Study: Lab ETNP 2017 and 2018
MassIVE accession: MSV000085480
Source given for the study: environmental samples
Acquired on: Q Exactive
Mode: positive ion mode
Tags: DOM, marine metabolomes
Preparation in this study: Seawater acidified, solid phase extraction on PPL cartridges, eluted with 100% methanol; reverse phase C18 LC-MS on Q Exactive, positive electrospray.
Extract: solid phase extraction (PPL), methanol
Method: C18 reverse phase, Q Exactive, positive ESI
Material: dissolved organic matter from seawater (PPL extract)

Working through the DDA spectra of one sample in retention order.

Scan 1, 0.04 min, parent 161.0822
[161.082,100] (C8H9N4+ precursor),[136.051,5],[134.071,19] (C7H8N3+ (HCN lost)),[121.064,29] (C6H7N3+•),[120.056,99] (C6H6N3+ (C2H3N lost)),[119.060,22] (C7H7N2+ (CH2N2 lost)),[111.055,10],[108.056,7] (C5H6N3+ (C3H3N lost)),[107.060,7] (C6H7N2+ (C2H2N2 lost)),[105.045,4] (C6H5N2+ (C2H4N2 lost)),[96.044,26],[95.060,19] (C5H7N2+ (C3H2N2 lost)),[94.053,4],[93.045,66] (C5H5N2+ (C3H4N2 lost)),[92.049,10] (C6H6N+ (C2H3N3 lost)),[79.029,12] (C4H3N2+ (C4H6N2 lost)).
Call: The ion is C8H9N4+.

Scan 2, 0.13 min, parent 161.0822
[161.082,100] (C8H9N4+ precursor),[136.051,5],[134.071,19] (C7H8N3+ (HCN lost)),[121.064,27] (C6H7N3+•),[120.056,99] (C6H6N3+ (C2H3N lost)),[119.060,22] (C7H7N2+ (CH2N2 lost)),[111.055,10],[108.056,7] (C5H6N3+ (C3H3N lost)),[107.060,6] (C6H7N2+ (C2H2N2 lost)),[96.044,25],[95.060,18] (C5H7N2+ (C3H2N2 lost)),[93.045,66] (C5H5N2+ (C3H4N2 lost)),[92.050,10] (C6H6N+ (C2H3N3 lost)),[79.029,13] (C4H3N2+ (C4H6N2 lost)).
Call: The ion is C8H9N4+.

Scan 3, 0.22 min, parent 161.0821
[161.082,100] (C8H9N4+ precursor),[136.051,5],[134.071,20] (C7H8N3+ (HCN lost)),[121.063,29] (C6H7N3+•),[120.056,100] (C6H6N3+ (C2H3N lost)),[119.060,23] (C7H7N2+ (CH2N2 lost)),[111.055,11],[108.056,6] (C5H6N3+ (C3H3N lost)),[107.060,6] (C6H7N2+ (C2H2N2 lost)),[105.045,4] (C6H5N2+ (C2H4N2 lost)),[96.044,26],[95.060,20] (C5H7N2+ (C3H2N2 lost)),[94.053,4],[94.040,4] (C4H4N3+ (C4H5N lost)),[93.045,67] (C5H5N2+ (C3H4N2 lost)),[92.049,10] (C6H6N+ (C2H3N3 lost)),[79.029,12] (C4H3N2+ (C4H6N2 lost)).
Call: The ion is C8H9N4+.

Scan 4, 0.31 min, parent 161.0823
[161.082,100] (C8H9N4+ precursor),[136.051,4],[134.071,18] (C7H8N3+ (HCN lost)),[121.064,27] (C6H7N3+•),[120.056,99] (C6H6N3+ (C2H3N lost)),[119.060,21] (C7H7N2+ (CH2N2 lost)),[111.055,10],[108.056,7] (C5H6N3+ (C3H3N lost)),[107.060,7] (C6H7N2+ (C2H2N2 lost)),[96.044,27],[95.060,19] (C5H7N2+ (C3H2N2 lost)),[93.045,65] (C5H5N2+ (C3H4N2 lost)),[92.050,9] (C6H6N+ (C2H3N3 lost)),[79.029,12] (C4H3N2+ (C4H6N2 lost)).
Call: The ion is C8H9N4+.

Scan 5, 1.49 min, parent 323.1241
[323.125,100] (C15H19N2O6+ precursor),[306.098,4] (C15H16NO6+ (NH3 lost)),[305.150,10],[305.114,28] (C15H17N2O5+ (H2O lost)),[288.083,2],[287.133,2],[287.104,11],[279.135,5] (C14H19N2O4+ (CO2 lost)),[278.103,3] (C14H16NO5+ (CH3NO lost)),[277.119,6] (C14H17N2O4+ (CH2O2 lost)),[263.103,3] (C13H15N2O4+ (C2H4O2 lost)),[261.123,9] (C14H17N2O3+ (CH2O3 lost)),[259.107,4] (C14H15N2O3+ (CH2O2 + H2O lost)),[233.129,2] (C13H17N2O2+ (C2H2O4 lost)),[231.113,2] (C13H15N2O2+ (C2H4O4 lost)),[187.075,2] (C12H11O2+ (C3H8N2O4 lost)),[162.090,2],[159.080,2] (C11H11O+ (C4H8N2O5 lost)).
Call: The ion is C15H19N2O6+.

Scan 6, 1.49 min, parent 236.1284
[236.129,100] (C13H18NO3+ precursor),[230.958,1],[218.155,1],[218.117,6] (C13H16NO2+ (H2O lost)),[218.081,2],[213.048,1],[192.102,2] (C11H14NO2+ (C2H4O lost)),[190.123,2] (C12H16NO+ (CH2O2 lost)),[190.086,2] (C11H12NO2+ (C2H6O lost)),[176.107,2] (C11H14NO+ (C2H4O2 lost)),[176.071,1] (C10H10NO2+ (C3H8O lost)),[174.128,1] (C12H16N+ (CH2O3 lost)),[174.092,1] (C11H12NO+ (C2H6O2 lost)),[162.091,1] (C10H12NO+ (C3H6O2 lost)),[150.092,1] (C9H12NO+ (C4H6O2 lost)),[148.112,1] (C10H14N+ (C3H4O3 lost)),[134.097,1] (C9H12N+ (C4H6O3 lost)),[84.960,1].
Call: The ion is C13H18NO3+.
Chance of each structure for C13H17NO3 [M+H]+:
  Virosine B, O=C1C=C2CC3C(O)CC2(O1)C1CCCCN31 0.16
  O=C1C=C2CC(O)C3CC2(O1)C1CCCCN31 0.04
  O=C1C=C2C(O)CC3CC2(O1)C1CCCCN31 0.03
  other 0.77

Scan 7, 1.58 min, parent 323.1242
[323.125,100] (C15H19N2O6+ precursor),[306.099,6],[305.150,6],[305.114,32] (C15H17N2O5+ (H2O lost)),[305.077,7],[295.130,3] (C14H19N2O5+ (CO lost)),[287.103,9] (C15H15N2O4+ (2 H2O lost)),[279.134,4] (C14H19N2O4+ (CO2 lost)),[278.104,3],[277.118,11] (C14H17N2O4+ (CH2O2 lost)),[261.124,7] (C14H17N2O3+ (CH2O3 lost)),[260.092,3] (C14H14NO4+ (CH5NO2 lost)),[259.134,3],[259.108,5] (C14H15N2O3+ (CH2O2 + H2O lost)),[189.092,3] (C12H13O2+ (C3H6N2O4 lost)),[188.108,3] (C12H14NO+ (C3H5NO5 lost)),[185.132,3] (C14H17+ (CH2N2O6 lost)),[180.102,3] (C10H14NO2+ (C5H5NO4 lost)).
Call: The ion is C15H19N2O6+.

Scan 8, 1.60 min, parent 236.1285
[236.129,100] (C13H18NO3+ precursor),[230.957,2],[218.118,8] (C13H16NO2+ (H2O lost)),[218.082,2],[208.097,2] (C11H14NO3+ (C2H4 lost)),[193.050,1],[192.102,1] (C11H14NO2+ (C2H4O lost)),[190.123,2] (C12H16NO+ (CH2O2 lost)),[190.087,2] (C11H12NO2+ (C2H6O lost)),[177.055,1] (C10H9O3+ (C3H9N lost)),[176.107,3] (C11H14NO+ (C2H4O2 lost)),[176.071,1] (C10H10NO2+ (C3H8O lost)),[174.128,1] (C12H16N+ (CH2O3 lost)),[172.112,1] (C12H14N+ (CH2O2 + H2O lost)),[162.091,1] (C10H12NO+ (C3H6O2 lost)),[150.091,1] (C9H12NO+ (C4H6O2 lost)),[146.097,1] (C10H12N+ (C3H6O3 lost)),[111.044,1] (C6H7O2+ (C7H11NO lost)).
Call: Ion C13H18NO3+, likely [M+H]+ of C13H17NO3; structure open.
Chance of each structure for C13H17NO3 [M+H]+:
  Virosine B, O=C1C=C2CC3C(O)CC2(O1)C1CCCCN31 0.16
  O=C1C=C2CC(O)C3CC2(O1)C1CCCCN31 0.04
  O=C1C=C2C(O)CC3CC2(O1)C1CCCCN31 0.03
  other 0.77

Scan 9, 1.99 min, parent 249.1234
[249.124,100] (C13H17N2O3+ precursor),[231.113,29] (C13H15N2O2+ (H2O lost)),[213.103,8] (C13H13N2O+ (2 H2O lost)),[202.086,11] (C12H12NO2+ (CH5NO lost)),[187.123,59] (C12H15N2+ (CH2O3 lost)),[172.100,12] (C11H12N2+•),[160.076,4] (C10H10NO+ (C3H7NO2 lost)),[158.097,15] (C11H12N+ (C2H5NO3 lost)),[144.081,9] (C10H10N+ (C3H7NO3 lost)).
Call: The ion is C13H17N2O3+.

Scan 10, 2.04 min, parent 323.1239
[323.124,100] (C15H19N2O6+ precursor),[306.097,5] (C15H16NO6+ (NH3 lost)),[305.150,8],[305.113,34] (C15H17N2O5+ (H2O lost)),[305.075,4],[287.100,5],[277.119,18] (C14H17N2O4+ (CH2O2 lost)),[263.102,5],[261.123,8] (C14H17N2O3+ (CH2O3 lost)),[260.093,5] (C14H14NO4+ (CH5NO2 lost)),[259.104,5],[243.113,5] (C14H15N2O2+ (CH4O4 lost)),[216.102,5] (C13H14NO2+ (C2H5NO4 lost)),[199.076,4] (C13H11O2+ (C2H8N2O4 lost)),[188.108,4] (C12H14NO+ (C3H5NO5 lost)),[187.075,4] (C12H11O2+ (C3H8N2O4 lost)),[173.096,5] (C12H13O+ (C3H6N2O5 lost)),[159.081,4] (C11H11O+ (C4H8N2O5 lost)).
Call: The ion is C15H19N2O6+.

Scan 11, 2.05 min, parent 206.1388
[206.138,67] (C9H20NO4+ precursor),[188.128,39] (C9H18NO3+ (H2O lost)),[188.108,7],[170.118,22] (C9H16NO2+ (2 H2O lost)),[160.112,4],[141.978,6],[103.075,7] (C5H11O2+ from *C(O)C(C)(C)CO),[102.055,30] (C4H8NO2+ from *C(=O)NCCCO),[95.049,8] (C6H7O+ (C3H13NO3 lost)),[85.065,5] (C5H9O+ (C4H11NO3 lost)),[76.076,100] (C3H10NO+ (C6H10O3 lost)).
Call: Neutral formula C9H19NO4 ([M+H]+); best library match Dexpanthenol, SMILES OCC(C)(C)C(O)C(=O)NCCCO.

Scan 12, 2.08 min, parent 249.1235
[249.124,100] (C13H17N2O3+ precursor),[231.137,2],[231.114,21] (C13H15N2O2+ (H2O lost)),[231.077,2],[231.041,2],[230.946,2],[221.130,2],[213.103,4] (C13H13N2O+ (2 H2O lost)),[205.097,2] (C11H13N2O2+ (C2H4O lost)),[203.118,4] (C12H15N2O+ (CH2O2 lost)),[202.087,6] (C12H12NO2+ (CH5NO lost)),[187.123,31] (C12H15N2+ (CH2O3 lost)),[172.100,6] (C11H12N2+•),[170.097,2] (C12H12N+ (CH5NO3 lost)),[162.092,3] (C10H12NO+ (C3H5NO2 lost)),[160.076,2] (C10H10NO+ (C3H7NO2 lost)),[158.097,7] (C11H12N+ (C2H5NO3 lost)),[144.081,4] (C10H10N+ (C3H7NO3 lost)).
Call: The ion is C13H17N2O3+.

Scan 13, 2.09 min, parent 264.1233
[264.124,100] (C14H18NO4+ precursor),[247.107,2],[246.150,2],[246.112,14] (C14H16NO3+ (H2O lost)),[236.129,2] (C13H18NO3+ (CO lost)),[229.070,1],[220.133,1] (C13H18NO2+ (CO2 lost)),[219.114,2],[218.119,4] (C13H16NO2+ (CH2O2 lost)),[218.081,1] (C12H12NO3+ (C2H6O lost)),[204.102,2] (C12H14NO2+ (C2H4O2 lost)),[202.123,2] (C13H16NO+ (CH2O3 lost)),[200.144,1],[200.108,2] (C13H14NO+ (CH2O2 + H2O lost)),[190.086,1] (C11H12NO2+ (C3H6O2 lost)),[160.113,3] (C11H14N+ (C3H4O4 lost)),[150.091,1] (C9H12NO+ (C5H6O3 lost)),[113.060,1] (C6H9O2+ (C8H9NO2 lost)).
Call: The ion is C14H18NO4+.

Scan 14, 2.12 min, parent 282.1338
[282.134,100] (C14H20NO5+ precursor),[264.162,7],[264.120,6],[264.085,7],[240.123,6] (C12H18NO4+ (C2H2O lost)),[236.128,23] (C13H18NO3+ (CH2O2 lost)),[224.092,12] (C11H14NO4+ (C3H6O lost)),[222.113,5] (C12H16NO3+ (C2H4O2 lost)),[218.083,3],[194.118,11] (C11H16NO2+ (C3H4O3 lost)),[191.107,4] (C12H15O2+ (C2H5NO3 lost)),[178.086,16] (C10H12NO2+ (C4H8O3 lost)),[170.081,7] (C8H12NO3+ (C6H8O2 lost)),[160.076,4] (C10H10NO+ (C4H10O4 lost)),[151.076,10] (C9H11O2+ (C5H9NO3 lost)),[149.096,8] (C10H13O+ (C4H7NO4 lost)),[131.085,4] (C10H11+ (C4H9NO5 lost)),[126.055,4] (C6H8NO2+ (C8H12O3 lost)).
Call: Ion C14H20NO5+, likely [M+H]+ of C14H19NO5; structure open. Likely class: Carboxylic acids and derivatives.
Chance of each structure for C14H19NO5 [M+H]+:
  CC(=O)C=CC=C(C)C1CNC(C(=O)O)C1CC(=O)O (in silico) 0.22
  other 0.78

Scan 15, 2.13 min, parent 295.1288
[295.129,100] (C14H19N2O5+ precursor),[278.104,4],[277.154,6],[277.118,29] (C14H17N2O4+ (H2O lost)),[277.082,8],[259.107,5] (C14H15N2O3+ (2 H2O lost)),[249.124,6] (C13H17N2O3+ (CH2O2 lost)),[233.129,6] (C13H17N2O2+ (CH2O3 lost)),[233.092,3] (C12H13N2O3+ (C2H6O2 lost)),[221.118,4] (C13H17O3+ (CH2N2O2 lost)),[219.057,3],[188.107,4] (C12H14NO+ (C2H5NO4 lost)),[161.096,4] (C11H13O+ (C3H6N2O4 lost)),[159.080,3] (C11H11O+ (C3H8N2O4 lost)),[124.076,4] (C7H10NO+ (C7H9NO4 lost)),[123.080,6],[122.060,4] (C7H8NO+ (C7H11NO4 lost)),[110.060,3] (C6H8NO+ (C8H11NO4 lost)).
Call: Ion C14H19N2O5+, likely [M+H]+ of C14H18N2O5; structure open.
Chance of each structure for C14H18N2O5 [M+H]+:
  NC(=O)CCC(NC(Cc1ccccc1)C(=O)O)C(=O)O 0.14
  Glutamylphenylalanine, NC(CCC(=O)NC(Cc1ccccc1)C(=O)O)C(=O)O 0.05
  CC(O)C1C(=O)N2C(C(=O)O)=C(C3CNC(=O)C3)C(C)C12 0.03
  other 0.78

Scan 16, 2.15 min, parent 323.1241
[323.124,100] (C15H19N2O6+ precursor),[306.098,6] (C15H16NO6+ (NH3 lost)),[305.149,8],[305.113,29] (C15H17N2O5+ (H2O lost)),[305.073,3],[287.104,10],[279.135,3] (C14H19N2O4+ (CO2 lost)),[278.103,4] (C14H16NO5+ (CH3NO lost)),[277.118,12] (C14H17N2O4+ (CH2O2 lost)),[263.102,3],[261.124,8] (C14H17N2O3+ (CH2O3 lost)),[260.093,4] (C14H14NO4+ (CH5NO2 lost)),[259.107,7] (C14H15N2O3+ (CH2O2 + H2O lost)),[243.114,5] (C14H15N2O2+ (CH4O4 lost)),[233.129,4] (C13H17N2O2+ (C2H2O4 lost)),[232.097,4] (C13H14NO3+ (C2H5NO3 lost)),[216.102,4] (C13H14NO2+ (C2H5NO4 lost)),[187.075,3] (C12H11O2+ (C3H8N2O4 lost)).
Call: The ion is C15H19N2O6+.

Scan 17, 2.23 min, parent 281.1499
[281.151,100] (C14H21N2O4+ precursor),[264.087,2],[263.139,19] (C14H19N2O3+ (H2O lost)),[263.103,8],[245.129,22] (C14H17N2O2+ (2 H2O lost)),[245.091,1],[236.092,1] (C12H14NO4+ (C2H7N lost)),[235.108,3] (C12H15N2O3+ (C2H6O lost)),[218.082,2] (C12H12NO3+ (C2H9NO lost)),[217.099,2],[175.075,2] (C11H11O2+ (C3H10N2O2 lost)),[161.096,1] (C11H13O+ (C3H8N2O3 lost)),[161.060,1] (C10H9O2+ (C4H12N2O2 lost)),[147.081,2] (C10H11O+ (C4H10N2O3 lost)),[136.075,1] (C8H10NO+ (C6H11NO3 lost)),[123.079,2],[107.086,1] (C8H11+ (C6H10N2O4 lost)),[95.049,1] (C6H7O+ (C8H14N2O3 lost)).
Call: The ion is C14H21N2O4+.
Chance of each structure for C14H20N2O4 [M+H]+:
  NCCCC(NC(Cc1ccccc1)C(=O)O)C(=O)O 0.15
  2,5-bis(propylamino)terephthalic acid, CCCNc1cc(C(=O)O)c(NCCC)cc1C(=O)O 0.09
  other 0.76

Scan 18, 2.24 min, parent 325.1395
[325.140,100] (C15H21N2O6+ precursor),[308.113,17] (C15H18NO6+ (NH3 lost)),[307.129,36] (C15H19N2O5+ (H2O lost)),[307.091,14],[290.103,6] (C15H16NO5+ (H2O + NH3 lost)),[289.118,29] (C15H17N2O4+ (2 H2O lost)),[280.119,8] (C14H18NO5+ (CH3NO lost)),[279.134,12] (C14H19N2O4+ (CH2O2 lost)),[279.094,6],[262.108,11] (C14H16NO4+ (CH5NO2 lost)),[261.123,7] (C14H17N2O3+ (CH2O2 + H2O lost)),[237.091,9],[218.118,6] (C13H16NO2+ (C2H5NO4 lost)),[217.086,6] (C13H13O3+ (C2H8N2O3 lost)),[191.106,5] (C12H15O2+ (C3H6N2O4 lost)),[173.096,5] (C12H13O+ (C3H8N2O5 lost)),[168.065,6] (C8H10NO3+ (C7H11NO3 lost)),[124.076,5] (C7H10NO+).
Call: Ion C15H21N2O6+, likely [M+H]+ of C15H20N2O6; structure open.

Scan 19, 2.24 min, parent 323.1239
[323.124,100] (C15H19N2O6+ precursor),[306.098,8] (C15H16NO6+ (NH3 lost)),[305.149,8],[305.113,32] (C15H17N2O5+ (H2O lost)),[305.075,5],[287.102,13] (C15H15N2O4+ (2 H2O lost)),[278.101,4],[277.117,12],[263.103,5] (C13H15N2O4+ (C2H4O2 lost)),[261.124,8] (C14H17N2O3+ (CH2O3 lost)),[260.092,6] (C14H14NO4+ (CH5NO2 lost)),[259.104,6],[234.112,5] (C13H16NO3+ (C2H3NO3 lost)),[232.097,4] (C13H14NO3+ (C2H5NO3 lost)),[216.103,4],[188.108,4] (C12H14NO+ (C3H5NO5 lost)),[164.071,4] (C9H10NO2+ (C6H9NO4 lost)),[122.060,7] (C7H8NO+).
Call: The ion is C15H19N2O6+.

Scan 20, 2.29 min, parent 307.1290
[307.130,100] (C15H19N2O5+ precursor),[290.103,4] (C15H16NO5+ (NH3 lost)),[289.155,4],[289.119,20] (C15H17N2O4+ (H2O lost)),[289.081,4],[271.107,4],[263.139,3] (C14H19N2O3+ (CO2 lost)),[261.123,4] (C14H17N2O3+ (CH2O2 lost)),[261.087,3] (C13H13N2O4+ (C2H6O lost)),[245.130,7],[244.098,2],[243.114,2],[229.099,2],[200.070,3] (C12H10NO2+ (C3H9NO3 lost)),[177.091,2] (C11H13O2+ (C4H6N2O3 lost)),[159.117,2] (C12H15+ (C3H4N2O5 lost)),[157.101,2] (C12H13+ (C3H6N2O5 lost)),[145.102,2] (C11H13+ (C4H6N2O5 lost)).
Call: The ion is C15H19N2O5+.
